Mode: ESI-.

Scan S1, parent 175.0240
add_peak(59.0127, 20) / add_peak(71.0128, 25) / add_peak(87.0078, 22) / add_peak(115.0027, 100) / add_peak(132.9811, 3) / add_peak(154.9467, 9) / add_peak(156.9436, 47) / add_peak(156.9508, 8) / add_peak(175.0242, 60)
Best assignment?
Composition C6H7O6-; not identified further. Class: Dihydrofurans. Eluted at 586 s. Collision energy 30.
Annotated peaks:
  59.0127: C2H3O2-
  71.0128: C3H3O2-
  87.0078: C3H3O3- (C3H4O3 lost)
  115.0027: C4H3O4- (C2H4O2 lost)
  175.0242: precursor

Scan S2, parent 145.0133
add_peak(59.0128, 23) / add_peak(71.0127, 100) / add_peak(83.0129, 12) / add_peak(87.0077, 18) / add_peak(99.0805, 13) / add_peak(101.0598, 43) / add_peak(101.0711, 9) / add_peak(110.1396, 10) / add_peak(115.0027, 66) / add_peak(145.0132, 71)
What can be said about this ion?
Composition C5H5O5-; not identified further. Eluted at 588 s. Collision energy 30.
Annotated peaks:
  59.0128: C2H3O2- (C3H2O3 lost)
  71.0127: C3H3O2- (C2H2O3 lost)
  83.0129: C4H3O2- (CH2O3 lost)
  87.0077: C3H3O3- (C2H2O2 lost)
  115.0027: C4H3O4- (CH2O lost)
  145.0132: precursor

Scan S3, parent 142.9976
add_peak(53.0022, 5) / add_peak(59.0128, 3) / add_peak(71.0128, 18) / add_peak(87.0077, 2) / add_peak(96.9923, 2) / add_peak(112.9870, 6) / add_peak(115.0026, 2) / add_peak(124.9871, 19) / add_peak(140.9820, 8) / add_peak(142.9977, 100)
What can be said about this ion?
Composition C5H3O5-; not identified further. Eluted at 589 s. Collision energy 30.
Annotated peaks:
  53.0022: C3HO- (C2H2O4 lost)
  59.0128: C2H3O2- (C3O3 lost)
  71.0128: C3H3O2- (C2O3 lost)
  87.0077: C3H3O3- (C2O2 lost)
  96.9923: C4HO3- (CH2O2 lost)
  112.9870: C4HO4- (CH2O lost)
  115.0026: C4H3O4- (CO lost)
  142.9977: precursor

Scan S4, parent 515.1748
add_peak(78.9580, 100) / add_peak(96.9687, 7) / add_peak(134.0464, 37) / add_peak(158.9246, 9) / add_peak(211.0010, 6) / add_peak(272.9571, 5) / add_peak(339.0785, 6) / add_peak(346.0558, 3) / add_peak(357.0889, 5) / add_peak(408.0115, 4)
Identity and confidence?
No confident match or formula. Eluted at 590 s. Collision energy 30.

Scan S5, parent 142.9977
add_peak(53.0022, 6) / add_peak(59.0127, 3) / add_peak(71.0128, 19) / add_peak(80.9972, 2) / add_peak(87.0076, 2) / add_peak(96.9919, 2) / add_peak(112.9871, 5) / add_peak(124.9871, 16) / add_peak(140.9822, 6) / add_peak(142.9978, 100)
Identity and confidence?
Composition C5H3O5-; not identified further. Eluted at 593 s. Collision energy 30.
Annotated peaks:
  53.0022: C3HO- (C2H2O4 lost)
  59.0127: C2H3O2- (C3O3 lost)
  71.0128: C3H3O2- (C2O3 lost)
  80.9972: C4HO2- (CH2O3 lost)
  87.0076: C3H3O3- (C2O2 lost)
  96.9919: C4HO3- (CH2O2 lost)
  112.9871: C4HO4- (CH2O lost)
  142.9978: precursor

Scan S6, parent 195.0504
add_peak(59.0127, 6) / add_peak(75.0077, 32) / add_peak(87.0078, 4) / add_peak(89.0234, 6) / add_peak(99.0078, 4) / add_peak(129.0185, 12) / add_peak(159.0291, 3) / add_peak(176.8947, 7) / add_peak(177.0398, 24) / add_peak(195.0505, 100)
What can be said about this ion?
C6H12O7, [M-H]-: Gluconic acid or an isomer (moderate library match). O=C(O)C(O)C(O)C(O)C(O)CO. Belongs to Organic oxygen compounds / Organooxygen compounds. Eluted at 593 s. Collision energy 30.
Annotated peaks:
  59.0127: C2H3O2-
  75.0077: C2H3O3-
  87.0078: C3H3O3-
  89.0234: C3H5O3-
  99.0078: C4H3O3- (C2H8O4 lost)
  129.0185: C5H5O4- (CH6O3 lost)
  159.0291: C6H7O5- (2 H2O lost)
  177.0398: C6H9O6- (H2O lost)
  195.0505: precursor

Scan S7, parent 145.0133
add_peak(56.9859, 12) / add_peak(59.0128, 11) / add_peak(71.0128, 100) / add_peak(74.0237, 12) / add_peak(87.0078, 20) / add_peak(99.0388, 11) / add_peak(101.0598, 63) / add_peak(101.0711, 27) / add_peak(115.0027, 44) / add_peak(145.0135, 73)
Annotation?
Composition C5H5O5-; not identified further. Eluted at 595 s. Collision energy 30.
Annotated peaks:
  59.0128: C2H3O2- (C3H2O3 lost)
  71.0128: C3H3O2- (C2H2O3 lost)
  87.0078: C3H3O3- (C2H2O2 lost)
  115.0027: C4H3O4- (CH2O lost)
  145.0135: precursor

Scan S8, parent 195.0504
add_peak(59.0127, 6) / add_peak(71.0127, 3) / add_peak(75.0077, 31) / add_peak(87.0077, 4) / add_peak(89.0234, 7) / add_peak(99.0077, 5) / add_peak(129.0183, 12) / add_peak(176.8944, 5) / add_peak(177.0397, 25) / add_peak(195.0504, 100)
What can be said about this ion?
[M-H]- of C6H12O7. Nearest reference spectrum Gluconic acid, O=C(O)C(O)C(O)C(O)C(O)CO; the fit is partial, so an isomer is as likely. Belongs to Organooxygen compounds. Eluted at 597 s. Collision energy 30.
Annotated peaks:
  59.0127: C2H3O2-
  71.0127: C3H3O2-
  75.0077: C2H3O3-
  87.0077: C3H3O3-
  89.0234: C3H5O3-
  99.0077: C4H3O3- (C2H8O4 lost)
  129.0183: C5H5O4- (CH6O3 lost)
  177.0397: C6H9O6- (H2O lost)
  195.0504: precursor

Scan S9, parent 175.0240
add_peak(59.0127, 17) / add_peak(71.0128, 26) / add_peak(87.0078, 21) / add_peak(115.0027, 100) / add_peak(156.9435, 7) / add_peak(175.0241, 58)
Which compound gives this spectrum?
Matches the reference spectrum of Ascorbic acid. Formula C6H8O6, ion [M-H]-, structure O=C1OC(C(O)CO)C(O)=C1O. Ambiguous: OCC(O)c1oc(O)c(O)c1O fits too. Class: Organoheterocyclic compounds > Dihydrofurans. Eluted at 597 s. Collision energy 30.
Annotated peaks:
  59.0127: C2H3O2-
  71.0128: C3H3O2-
  87.0078: C3H3O3- (C3H4O3 lost)
  115.0027: C4H3O4- (C2H4O2 lost)
  175.0241: precursor

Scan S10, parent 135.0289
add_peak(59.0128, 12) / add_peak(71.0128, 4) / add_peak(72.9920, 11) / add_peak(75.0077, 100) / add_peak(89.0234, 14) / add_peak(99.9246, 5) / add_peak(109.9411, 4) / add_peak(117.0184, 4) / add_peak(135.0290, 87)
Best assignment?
Composition C4H7O5-; not identified further. Class: Organooxygen compounds. Eluted at 597 s. Collision energy 30.
Annotated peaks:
  59.0128: C2H3O2- (C2H4O3 lost)
  72.9920: C2HO3- (C2H6O2 lost)
  75.0077: C2H3O3- (C2H4O2 lost)
  89.0234: C3H5O3- (CH2O2 lost)
  117.0184: C4H5O4- (H2O lost)
  135.0290: precursor

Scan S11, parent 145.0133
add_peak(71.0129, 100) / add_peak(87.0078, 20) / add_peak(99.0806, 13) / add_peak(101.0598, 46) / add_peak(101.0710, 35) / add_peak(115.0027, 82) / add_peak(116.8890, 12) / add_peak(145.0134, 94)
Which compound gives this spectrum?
Composition C5H5O5-; not identified further. Eluted at 599 s. Collision energy 30.
Annotated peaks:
  71.0129: C3H3O2- (C2H2O3 lost)
  87.0078: C3H3O3- (C2H2O2 lost)
  115.0027: C4H3O4- (CH2O lost)
  145.0134: precursor

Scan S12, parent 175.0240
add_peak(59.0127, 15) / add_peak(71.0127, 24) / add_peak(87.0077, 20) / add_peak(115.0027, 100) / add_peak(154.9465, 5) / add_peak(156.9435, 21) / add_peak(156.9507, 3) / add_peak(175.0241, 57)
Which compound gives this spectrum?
[M-H]- of Ascorbic acid (C6H8O6); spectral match. O=C1OC(C(O)CO)C(O)=C1O The isomer OCC(O)c1oc(O)c(O)c1O fits about as well. Belongs to Dihydrofurans. Eluted at 600 s. Collision energy 30.
Annotated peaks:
  59.0127: C2H3O2-
  71.0127: C3H3O2-
  87.0077: C3H3O3- (C3H4O3 lost)
  115.0027: C4H3O4- (C2H4O2 lost)
  175.0241: precursor

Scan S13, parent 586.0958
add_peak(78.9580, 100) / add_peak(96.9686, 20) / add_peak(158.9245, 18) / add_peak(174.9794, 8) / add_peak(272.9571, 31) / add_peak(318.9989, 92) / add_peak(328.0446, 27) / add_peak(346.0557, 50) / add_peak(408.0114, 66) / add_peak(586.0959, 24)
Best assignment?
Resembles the [M-H]- spectrum of Adenosine 5'-diphosphoribose (Nc1ncnc2c1ncn2C1OC(COP(=O)(O)OP(=O)(O)OCC2OC(O)C(O)C2O)C(O)C1O, m/z 558.0644); the precursor differs by +C2H4. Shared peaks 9, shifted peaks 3. So [M-H]- of C17H27N5O14P2. The formula is firmer than the structure. Eluted at 601 s. Collision energy 30.
Annotated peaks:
  78.9580: O3P-
  96.9686: H2O4P-
  586.0959: precursor

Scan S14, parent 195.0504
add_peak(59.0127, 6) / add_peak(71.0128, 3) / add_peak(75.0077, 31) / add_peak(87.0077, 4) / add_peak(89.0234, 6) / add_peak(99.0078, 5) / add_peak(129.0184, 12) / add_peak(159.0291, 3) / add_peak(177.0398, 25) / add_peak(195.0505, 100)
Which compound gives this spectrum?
[M-H]- of C6H12O7. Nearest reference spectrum Gluconic acid, O=C(O)C(O)C(O)C(O)C(O)CO; the fit is partial, so an isomer is as likely. (Organic oxygen compounds > Organooxygen compounds). Eluted at 603 s. Collision energy 30.
Annotated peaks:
  59.0127: C2H3O2-
  71.0128: C3H3O2-
  75.0077: C2H3O3-
  87.0077: C3H3O3-
  89.0234: C3H5O3-
  99.0078: C4H3O3- (C2H8O4 lost)
  129.0184: C5H5O4- (CH6O3 lost)
  159.0291: C6H7O5- (2 H2O lost)
  177.0398: C6H9O6- (H2O lost)
  195.0505: precursor

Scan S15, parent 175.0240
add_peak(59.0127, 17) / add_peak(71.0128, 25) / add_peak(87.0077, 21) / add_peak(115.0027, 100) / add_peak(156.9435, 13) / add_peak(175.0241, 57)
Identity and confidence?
C6H8O6, seen as [M-H]-. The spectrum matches Ascorbic acid, O=C1OC(C(O)CO)C(O)=C1O (MSI level 2). Could also be OCC(O)c1oc(O)c(O)c1O. Belongs to Dihydrofurans. Eluted at 604 s. Collision energy 30.
Annotated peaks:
  59.0127: C2H3O2-
  71.0128: C3H3O2-
  87.0077: C3H3O3- (C3H4O3 lost)
  115.0027: C4H3O4- (C2H4O2 lost)
  175.0241: precursor

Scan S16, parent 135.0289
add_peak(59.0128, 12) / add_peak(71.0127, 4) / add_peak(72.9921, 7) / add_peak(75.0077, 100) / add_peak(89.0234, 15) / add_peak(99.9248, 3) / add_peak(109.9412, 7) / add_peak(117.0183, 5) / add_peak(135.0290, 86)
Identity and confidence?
Composition C4H7O5-; not identified further. Class: Organooxygen compounds. Eluted at 605 s. Collision energy 30.
Annotated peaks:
  59.0128: C2H3O2- (C2H4O3 lost)
  71.0127: C3H3O2- (CH2O2 + H2O lost)
  72.9921: C2HO3- (C2H6O2 lost)
  75.0077: C2H3O3- (C2H4O2 lost)
  89.0234: C3H5O3- (CH2O2 lost)
  117.0183: C4H5O4- (H2O lost)
  135.0290: precursor

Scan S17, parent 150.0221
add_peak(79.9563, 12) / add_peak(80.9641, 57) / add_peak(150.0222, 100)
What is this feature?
Likely formula C4H9NO3S ([M-H]-, ion C4H8NO3S-). Class: Organic sulfonic acids and derivatives. Eluted at 605 s. Collision energy 30.
Possible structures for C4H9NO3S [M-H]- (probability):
  2-(ethylideneamino)ethanesulfonic acid, CC=NCCS(=O)(=O)O: 23%
  1-(ethenylamino)ethanesulfonic acid, C=CNC(C)S(=O)(=O)O: 21%
  pyrrolidine-2-sulfonic acid, O=S(=O)(O)C1CCCN1: 7%
  none of these: 49%
Annotated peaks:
  80.9641: HO3S- (C4H7N lost)
  150.0222: precursor

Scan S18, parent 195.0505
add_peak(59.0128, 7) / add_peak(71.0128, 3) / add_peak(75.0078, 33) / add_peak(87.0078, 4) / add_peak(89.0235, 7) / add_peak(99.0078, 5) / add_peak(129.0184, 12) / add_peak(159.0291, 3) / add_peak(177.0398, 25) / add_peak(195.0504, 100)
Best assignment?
Level 3: C6H12O7 | [M-H]- | Gluconic acid or isomer | OC(C(O)C(=O)O)C(O)C(O)CO. Class: Organooxygen compounds. Eluted at 607 s. Collision energy 30.
Annotated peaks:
  59.0128: C2H3O2-
  71.0128: C3H3O2-
  75.0078: C2H3O3-
  87.0078: C3H3O3-
  89.0235: C3H5O3-
  99.0078: C4H3O3- (C2H8O4 lost)
  129.0184: C5H5O4- (CH6O3 lost)
  159.0291: C6H7O5- (2 H2O lost)
  177.0398: C6H9O6- (H2O lost)
  195.0504: precursor

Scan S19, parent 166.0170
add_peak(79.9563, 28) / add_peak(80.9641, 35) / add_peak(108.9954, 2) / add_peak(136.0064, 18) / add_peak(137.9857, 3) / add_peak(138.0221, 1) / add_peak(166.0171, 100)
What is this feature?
Composition C4H8NO4S-; not identified further. Class: Organic sulfonic acids and derivatives. Eluted at 609 s. Collision energy 30.
Annotated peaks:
  80.9641: HO3S- (C4H7NO lost)
  108.9954: C2H5O3S- (C2H3NO lost)
  136.0064: C3H6NO3S- (CH2O lost)
  137.9857: C2H4NO4S- (C2H4 lost)
  138.0221: C3H8NO3S- (CO lost)
  166.0171: precursor

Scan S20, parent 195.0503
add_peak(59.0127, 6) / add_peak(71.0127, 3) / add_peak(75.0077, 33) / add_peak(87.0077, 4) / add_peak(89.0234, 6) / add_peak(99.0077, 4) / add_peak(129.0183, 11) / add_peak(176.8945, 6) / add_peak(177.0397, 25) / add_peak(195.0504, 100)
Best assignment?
[M-H]- of C6H12O7. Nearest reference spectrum Gluconic acid, O=C(O)C(O)C(O)C(O)C(O)CO; the fit is partial, so an isomer is as likely. Class: Organic oxygen compounds > Organooxygen compounds. Eluted at 610 s. Collision energy 30.
Annotated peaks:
  59.0127: C2H3O2-
  71.0127: C3H3O2-
  75.0077: C2H3O3-
  87.0077: C3H3O3-
  89.0234: C3H5O3-
  99.0077: C4H3O3- (C2H8O4 lost)
  129.0183: C5H5O4- (CH6O3 lost)
  177.0397: C6H9O6- (H2O lost)
  195.0504: precursor

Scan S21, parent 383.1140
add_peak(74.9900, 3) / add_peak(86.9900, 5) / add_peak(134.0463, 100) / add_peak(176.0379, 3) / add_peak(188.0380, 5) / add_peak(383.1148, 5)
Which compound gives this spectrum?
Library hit: S-adenosylhomocysteine; C14H20N6O5S; [M-H]-; Nc1ncnc2c1ncn2C1OC(CSCCC(N)C(=O)O)C(O)C1O. Class: 5-deoxyribonucleosides. Eluted at 610 s. Collision energy 30.
Annotated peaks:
  74.9900: C2H3OS-
  86.9900: C3H3OS-
  134.0463: C5H4N5- deprotonated adenine
  176.0379: C6H10NO3S-
  188.0380: C7H10NO3S-
  383.1148: precursor

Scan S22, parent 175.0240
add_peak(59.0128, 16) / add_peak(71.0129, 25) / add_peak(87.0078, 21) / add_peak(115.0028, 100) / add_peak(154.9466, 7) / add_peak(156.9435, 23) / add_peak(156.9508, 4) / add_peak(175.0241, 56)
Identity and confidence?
Putatively Ascorbic acid (C6H8O6, [M-H]-): O=C1OC(C(O)CO)C(O)=C1O The spectrum does not separate it from OCC(O)c1oc(O)c(O)c1O. Class: Organoheterocyclic compounds / Dihydrofurans. Eluted at 611 s. Collision energy 30.
Annotated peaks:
  59.0128: C2H3O2-
  71.0129: C3H3O2-
  87.0078: C3H3O3- (C3H4O3 lost)
  115.0028: C4H3O4- (C2H4O2 lost)
  175.0241: precursor

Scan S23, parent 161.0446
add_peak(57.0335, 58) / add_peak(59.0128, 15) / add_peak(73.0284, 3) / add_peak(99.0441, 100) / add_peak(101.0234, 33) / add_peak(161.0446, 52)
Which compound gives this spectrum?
Composition C6H9O5-; not identified further. Class: Fatty Acyls. May be an in-source fragment. Eluted at 615 s. Collision energy 30.
Annotated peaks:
  57.0335: C3H5O-
  59.0128: C2H3O2-
  99.0441: C5H7O2- (CH2O3 lost)
  101.0234: C4H5O3- (C2H4O2 lost)
  161.0446: precursor

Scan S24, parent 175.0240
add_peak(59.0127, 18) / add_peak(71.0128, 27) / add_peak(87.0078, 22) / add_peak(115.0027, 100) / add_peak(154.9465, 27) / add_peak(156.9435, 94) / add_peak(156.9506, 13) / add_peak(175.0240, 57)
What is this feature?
Composition C6H7O6-; not identified further. Class: Dihydrofurans. Eluted at 615 s. Collision energy 30.
Annotated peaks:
  59.0127: C2H3O2-
  71.0128: C3H3O2-
  87.0078: C3H3O3- (C3H4O3 lost)
  115.0027: C4H3O4- (C2H4O2 lost)
  175.0240: precursor

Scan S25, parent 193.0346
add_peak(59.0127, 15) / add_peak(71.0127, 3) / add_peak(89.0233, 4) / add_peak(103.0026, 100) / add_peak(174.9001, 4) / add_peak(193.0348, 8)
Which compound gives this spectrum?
Composition C6H9O7-; not identified further. Eluted at 616 s. Collision energy 30.
Annotated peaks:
  59.0127: C2H3O2-
  103.0026: C3H3O4- (C3H6O3 lost)
  193.0348: precursor

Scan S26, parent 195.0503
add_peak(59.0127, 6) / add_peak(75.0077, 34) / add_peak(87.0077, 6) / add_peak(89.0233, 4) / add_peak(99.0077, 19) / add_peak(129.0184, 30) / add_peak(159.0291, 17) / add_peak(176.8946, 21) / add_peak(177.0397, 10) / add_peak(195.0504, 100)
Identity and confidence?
C6H12O7, [M-H]-: Gluconic acid or an isomer (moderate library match). C(O)(C(O)C(=O)O)C(O)C(O)CO. (Organic oxygen compounds > Organooxygen compounds). Eluted at 617 s. Collision energy 30.
Annotated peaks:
  59.0127: C2H3O2-
  75.0077: C2H3O3-
  87.0077: C3H3O3-
  89.0233: C3H5O3-
  99.0077: C4H3O3- (C2H8O4 lost)
  129.0184: C5H5O4- (CH6O3 lost)
  159.0291: C6H7O5- (2 H2O lost)
  177.0397: C6H9O6- (H2O lost)
  195.0504: precursor

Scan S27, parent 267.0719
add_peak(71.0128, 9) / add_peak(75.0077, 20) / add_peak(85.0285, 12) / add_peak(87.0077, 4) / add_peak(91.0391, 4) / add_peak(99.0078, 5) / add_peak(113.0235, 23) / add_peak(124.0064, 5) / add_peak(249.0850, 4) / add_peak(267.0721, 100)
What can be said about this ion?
Composition C9H15O9-; not identified further. Eluted at 617 s. Collision energy 30.
Annotated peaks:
  71.0128: C3H3O2-
  75.0077: C2H3O3-
  85.0285: C4H5O2-
  87.0077: C3H3O3-
  91.0391: C3H7O3-
  99.0078: C4H3O3-
  113.0235: C5H5O3-
  267.0721: precursor

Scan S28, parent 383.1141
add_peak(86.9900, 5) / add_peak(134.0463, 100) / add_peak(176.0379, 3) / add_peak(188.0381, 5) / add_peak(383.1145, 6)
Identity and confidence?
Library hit: S-adenosylhomocysteine; C14H20N6O5S; [M-H]-; Nc1ncnc2c1ncn2C1OC(CSCCC(N)C(=O)O)C(O)C1O. Class: Nucleosides, nucleotides, and analogues > 5-deoxyribonucleosides. Eluted at 617 s. Collision energy 30.
Annotated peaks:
  86.9900: C3H3OS-
  134.0463: C5H4N5- deprotonated adenine
  176.0379: C6H10NO3S-
  188.0381: C7H10NO3S-
  383.1145: precursor

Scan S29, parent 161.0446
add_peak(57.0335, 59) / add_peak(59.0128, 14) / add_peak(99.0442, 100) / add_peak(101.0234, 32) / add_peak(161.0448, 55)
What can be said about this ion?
Putatively Meglutol (C6H10O5, [M-H]-): CC(O)(CC(=O)O)CC(=O)O. Class: Lipids and lipid-like molecules > Fatty Acyls. Eluted at 619 s. Collision energy 30.
Annotated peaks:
  57.0335: C3H5O-
  59.0128: C2H3O2- acetate or sugar cross-ring ion
  99.0442: C5H7O2- (CH2O3 lost)
  101.0234: C4H5O3- (C2H4O2 lost)
  161.0448: precursor

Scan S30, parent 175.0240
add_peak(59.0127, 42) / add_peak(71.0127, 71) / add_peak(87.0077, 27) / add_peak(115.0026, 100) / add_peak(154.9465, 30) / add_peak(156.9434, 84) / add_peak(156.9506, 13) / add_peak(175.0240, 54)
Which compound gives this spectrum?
Composition C6H7O6-; not identified further. Class: Dihydrofurans. Eluted at 619 s. Collision energy 30.
Annotated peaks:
  59.0127: C2H3O2-
  71.0127: C3H3O2-
  87.0077: C3H3O3- (C3H4O3 lost)
  115.0026: C4H3O4- (C2H4O2 lost)
  175.0240: precursor

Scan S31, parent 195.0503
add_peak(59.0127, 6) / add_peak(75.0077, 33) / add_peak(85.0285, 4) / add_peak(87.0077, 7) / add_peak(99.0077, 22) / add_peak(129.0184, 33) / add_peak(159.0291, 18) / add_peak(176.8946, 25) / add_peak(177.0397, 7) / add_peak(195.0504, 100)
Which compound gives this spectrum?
Formula C6H12O7, ion [M-H]-. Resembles Gluconic acid (O=C(O)C(O)C(O)C(O)C(O)CO) but not peak for peak; possibly an isomer. Compound class: Organooxygen compounds. Eluted at 620 s. Collision energy 30.
Annotated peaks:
  59.0127: C2H3O2-
  75.0077: C2H3O3-
  85.0285: C4H5O2-
  87.0077: C3H3O3-
  99.0077: C4H3O3- (C2H8O4 lost)
  129.0184: C5H5O4- (CH6O3 lost)
  159.0291: C6H7O5- (2 H2O lost)
  177.0397: C6H9O6- (H2O lost)
  195.0504: precursor

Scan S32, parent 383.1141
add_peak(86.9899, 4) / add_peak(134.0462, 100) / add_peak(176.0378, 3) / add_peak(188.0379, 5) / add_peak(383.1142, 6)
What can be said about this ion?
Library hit: S-adenosylhomocysteine; C14H20N6O5S; [M-H]-; c1nc(N)c2ncn(C3OC(CSCCC(N)C(=O)O)C(O)C3O)c2n1. (Nucleosides, nucleotides, and analogues > 5-deoxyribonucleosides). Eluted at 621 s. Collision energy 30.
Annotated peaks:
  86.9899: C3H3OS-
  134.0462: C5H4N5- deprotonated adenine
  176.0378: C6H10NO3S-
  188.0379: C7H10NO3S-
  383.1142: precursor

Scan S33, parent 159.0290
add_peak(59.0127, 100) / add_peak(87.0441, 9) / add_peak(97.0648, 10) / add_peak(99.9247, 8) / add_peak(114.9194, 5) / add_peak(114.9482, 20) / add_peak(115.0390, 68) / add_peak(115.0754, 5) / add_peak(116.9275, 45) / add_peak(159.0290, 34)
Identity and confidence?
Neutral formula C6H8O5 ([M-H]-); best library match 2-oxoadipate, SMILES OC(=O)C(=O)CCCC(=O)O. Belongs to Keto acids and derivatives. May be an in-source fragment of S31. Eluted at 621 s. Collision energy 30.
Annotated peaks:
  59.0127: C2H3O2- acetate or sugar cross-ring ion
  87.0441: C4H7O2- (C2O3 lost)
  115.0390: C5H7O3- (CO2 lost)
  159.0290: precursor

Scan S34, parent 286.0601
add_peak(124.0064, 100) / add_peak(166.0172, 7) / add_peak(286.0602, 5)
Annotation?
Likely formula C8H17NO8S ([M-H]-, ion C8H16NO8S-). Eluted at 622 s. Collision energy 30.
Annotated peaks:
  124.0064: C2H6NO3S-
  166.0172: C4H8NO4S-
  286.0602: precursor

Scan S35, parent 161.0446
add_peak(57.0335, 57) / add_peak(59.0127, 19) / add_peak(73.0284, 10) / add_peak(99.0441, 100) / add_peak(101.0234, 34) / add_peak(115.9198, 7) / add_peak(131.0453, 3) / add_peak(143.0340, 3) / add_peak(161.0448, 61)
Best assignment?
[M-H]-, C6H10O5, CC(O)(CC(=O)O)CC(=O)O, Meglutol [level 2]. Compound class: Lipids and lipid-like molecules / Fatty Acyls. Eluted at 622 s. Collision energy 30.
Annotated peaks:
  57.0335: C3H5O-
  59.0127: C2H3O2- acetate or sugar cross-ring ion
  73.0284: C3H5O2- (C3H4O3 lost)
  99.0441: C5H7O2- (CH2O3 lost)
  101.0234: C4H5O3- (C2H4O2 lost)
  161.0448: precursor

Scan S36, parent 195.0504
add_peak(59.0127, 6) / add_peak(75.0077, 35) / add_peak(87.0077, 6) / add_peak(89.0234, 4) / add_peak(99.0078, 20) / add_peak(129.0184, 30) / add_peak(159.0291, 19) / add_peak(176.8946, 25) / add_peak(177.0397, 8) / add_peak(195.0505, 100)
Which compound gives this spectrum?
[M-H]- of C6H12O7. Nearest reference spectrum Gluconic acid, O=C(O)C(O)C(O)C(O)C(O)CO; the fit is partial, so an isomer is as likely. Belongs to Organooxygen compounds. Eluted at 624 s. Collision energy 30.
Annotated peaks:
  59.0127: C2H3O2-
  75.0077: C2H3O3-
  87.0077: C3H3O3-
  89.0234: C3H5O3-
  99.0078: C4H3O3- (C2H8O4 lost)
  129.0184: C5H5O4- (CH6O3 lost)
  159.0291: C6H7O5- (2 H2O lost)
  177.0397: C6H9O6- (H2O lost)
  195.0505: precursor

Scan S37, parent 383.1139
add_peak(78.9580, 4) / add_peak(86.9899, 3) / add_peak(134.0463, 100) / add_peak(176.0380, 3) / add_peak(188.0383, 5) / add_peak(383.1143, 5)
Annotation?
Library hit: S-adenosylhomocysteine; C14H20N6O5S; [M-H]-; Nc1ncnc2c1ncn2C1OC(CSCCC(N)C(=O)O)C(O)C1O. Belongs to Nucleosides, nucleotides, and analogues / 5-deoxyribonucleosides. Eluted at 625 s. Collision energy 30.
Annotated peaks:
  86.9899: C3H3OS-
  134.0463: C5H4N5- deprotonated adenine
  176.0380: C6H10NO3S-
  188.0383: C7H10NO3S-
  383.1143: precursor

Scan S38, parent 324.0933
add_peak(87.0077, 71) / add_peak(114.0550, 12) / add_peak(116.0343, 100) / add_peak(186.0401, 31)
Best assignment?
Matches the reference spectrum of N-Glycolylneuraminic acid. Formula C11H19NO10, ion [M-H]-, structure O=C(CO)NC1C(O)CC(O)(C(=O)O)OC1C(O)C(O)CO. A positional isomer or stereoisomer could give the same spectrum. Belongs to Organic oxygen compounds / Organooxygen compounds. Eluted at 625 s. Collision energy 30.
Annotated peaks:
  87.0077: C3H3O3-
  114.0550: C5H8NO2-
  116.0343: C4H6NO3-
  186.0401: C7H8NO5-

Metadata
Sample origin: Mus musculus
Instrument: Thermo Q Exactive HF-X Orbitrap
Study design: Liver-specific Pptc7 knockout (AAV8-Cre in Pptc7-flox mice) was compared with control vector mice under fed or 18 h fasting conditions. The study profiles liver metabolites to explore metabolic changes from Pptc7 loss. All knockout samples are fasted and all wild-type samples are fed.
Genotype: hepatic Pptc7 knockout
Extract: acetonitrile/methanol/water 4/4/2
Method: HILIC negative mode
Treatment: fasting 18 h
Material: Liver
Project: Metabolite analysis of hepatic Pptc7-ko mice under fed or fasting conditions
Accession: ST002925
